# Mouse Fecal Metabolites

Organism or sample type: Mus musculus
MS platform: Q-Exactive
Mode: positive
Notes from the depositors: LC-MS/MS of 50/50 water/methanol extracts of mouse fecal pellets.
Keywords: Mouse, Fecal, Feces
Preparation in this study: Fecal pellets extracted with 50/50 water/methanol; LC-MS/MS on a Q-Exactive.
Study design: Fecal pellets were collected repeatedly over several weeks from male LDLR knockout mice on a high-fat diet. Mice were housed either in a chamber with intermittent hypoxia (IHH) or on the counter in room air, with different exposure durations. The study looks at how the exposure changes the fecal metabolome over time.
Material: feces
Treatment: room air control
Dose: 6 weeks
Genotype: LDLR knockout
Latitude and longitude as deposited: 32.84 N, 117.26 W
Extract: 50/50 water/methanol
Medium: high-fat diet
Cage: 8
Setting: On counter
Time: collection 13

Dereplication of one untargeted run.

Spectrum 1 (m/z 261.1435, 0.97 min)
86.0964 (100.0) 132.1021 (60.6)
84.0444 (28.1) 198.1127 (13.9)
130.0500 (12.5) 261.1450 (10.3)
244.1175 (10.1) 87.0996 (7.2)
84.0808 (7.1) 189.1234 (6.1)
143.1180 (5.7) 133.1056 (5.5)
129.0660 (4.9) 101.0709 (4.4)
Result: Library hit: gamma-Glutamylleucine; C11H20N2O5; [M+H]+; CC(C)CC(N=C(O)CCC(N)C(=O)O)C(=O)O. No standard was run, so an isomer is possible.
Annotated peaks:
m/z 261.1450 C11H21N2O5+ (precursor)
m/z 244.1175 C11H18NO5+ loss of NH3
m/z 198.1127 C10H16NO3+ loss of CH5NO2
m/z 132.1021 C6H14NO2+
m/z 130.0500 C5H8NO3+
m/z 86.0964 C5H12N+
m/z 84.0444 C4H6NO+

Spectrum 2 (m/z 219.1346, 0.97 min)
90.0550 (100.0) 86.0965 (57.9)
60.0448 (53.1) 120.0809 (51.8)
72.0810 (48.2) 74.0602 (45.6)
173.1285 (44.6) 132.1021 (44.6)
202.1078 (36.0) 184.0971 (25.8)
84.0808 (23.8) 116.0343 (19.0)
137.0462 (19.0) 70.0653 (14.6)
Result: C9H19N2O4+; most likely C9H18N2O4 as [M+H]+. No structure assigned. (p = 0.96).
Annotated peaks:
m/z 202.1078 C9H16NO4+ loss of NH3
m/z 184.0971 C9H14NO3+ loss of H2O + NH3
m/z 173.1285 C8H17N2O2+ loss of CH2O2
m/z 137.0462 C7H7NO2+•
m/z 132.1021 C6H14NO2+ loss of C3H5NO2
m/z 120.0809 C8H10N+ loss of CH9NO4
m/z 116.0343 C4H6NO3+
m/z 90.0550 C3H8NO2+
m/z 86.0965 C5H12N+
m/z 84.0808 C5H10N+
m/z 74.0602 C3H8NO+
m/z 72.0810 C4H10N+
m/z 70.0653 C4H8N+
m/z 60.0448 C2H6NO+

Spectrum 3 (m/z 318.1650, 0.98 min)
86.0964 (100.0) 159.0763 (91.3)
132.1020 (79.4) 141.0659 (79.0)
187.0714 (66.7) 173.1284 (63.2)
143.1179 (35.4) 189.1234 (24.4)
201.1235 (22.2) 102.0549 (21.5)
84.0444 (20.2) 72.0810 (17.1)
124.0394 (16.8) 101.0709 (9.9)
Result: C13H24N3O6+; most likely C13H23N3O6 as [M+H]+. No structure assigned. (p = 1.00).
Annotated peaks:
m/z 201.1235 C9H17N2O3+
m/z 189.1234 C8H17N2O3+
m/z 187.0714 C7H11N2O4+
m/z 173.1284 C8H17N2O2+
m/z 159.0763 C6H11N2O3+
m/z 143.1179 C7H15N2O+
m/z 141.0659 C6H9N2O2+
m/z 132.1020 C6H14NO2+
m/z 124.0394 C6H6NO2+
m/z 102.0549 C4H8NO2+
m/z 101.0709 C4H9N2O+
m/z 86.0964 C5H12N+
m/z 84.0444 C4H6NO+
m/z 72.0810 C4H10N+

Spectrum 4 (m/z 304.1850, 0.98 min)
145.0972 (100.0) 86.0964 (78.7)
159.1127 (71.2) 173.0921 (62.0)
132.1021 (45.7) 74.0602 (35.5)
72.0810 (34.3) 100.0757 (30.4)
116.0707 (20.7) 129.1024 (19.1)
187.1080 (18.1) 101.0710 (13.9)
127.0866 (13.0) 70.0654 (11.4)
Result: C13H26N3O5+; most likely C13H25N3O5 as [M+H]+. No structure assigned. Likely class: Polypeptides. (p = 0.97).
Ranked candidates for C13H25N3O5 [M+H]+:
26% Thr-Ala-Ile, CCC(C)C(NC(=O)C(C)NC(=O)C(N)C(C)O)C(=O)O
9% Thr-Ala-Leu, CC(C)CC(NC(=O)C(C)NC(=O)C(N)C(C)O)C(=O)O
65% something else
Annotated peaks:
m/z 187.1080 C8H15N2O3+
m/z 173.0921 C7H13N2O3+
m/z 159.1127 C7H15N2O2+
m/z 145.0972 C6H13N2O2+
m/z 132.1021 C6H14NO2+
m/z 129.1024 C6H13N2O+
m/z 127.0866 C6H11N2O+
m/z 116.0707 C5H10NO2+
m/z 101.0710 C4H9N2O+
m/z 100.0757 C5H10NO+
m/z 86.0964 C5H12N+
m/z 74.0602 C3H8NO+
m/z 72.0810 C4H10N+
m/z 70.0654 C4H8N+

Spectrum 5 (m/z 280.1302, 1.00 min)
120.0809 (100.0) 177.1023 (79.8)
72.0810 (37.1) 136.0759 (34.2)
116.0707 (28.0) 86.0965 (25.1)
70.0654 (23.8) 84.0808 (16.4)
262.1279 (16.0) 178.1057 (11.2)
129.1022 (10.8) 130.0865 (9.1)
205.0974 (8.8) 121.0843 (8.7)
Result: C13H18N3O4+; most likely C13H17N3O4 as [M+H]+. No structure assigned. Likely class: Carboxylic acids and derivatives. (p = 0.98).
Annotated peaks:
m/z 205.0974 C11H13N2O2+ loss of C2H5NO2
m/z 177.1023 C10H13N2O+
m/z 136.0759 C8H10NO+
m/z 130.0865 C6H12NO2+
m/z 129.1022 C6H13N2O+
m/z 120.0809 C8H10N+
m/z 116.0707 C5H10NO2+
m/z 86.0965 C5H12N+
m/z 84.0808 C5H10N+
m/z 72.0810 C4H10N+
m/z 70.0654 C4H8N+
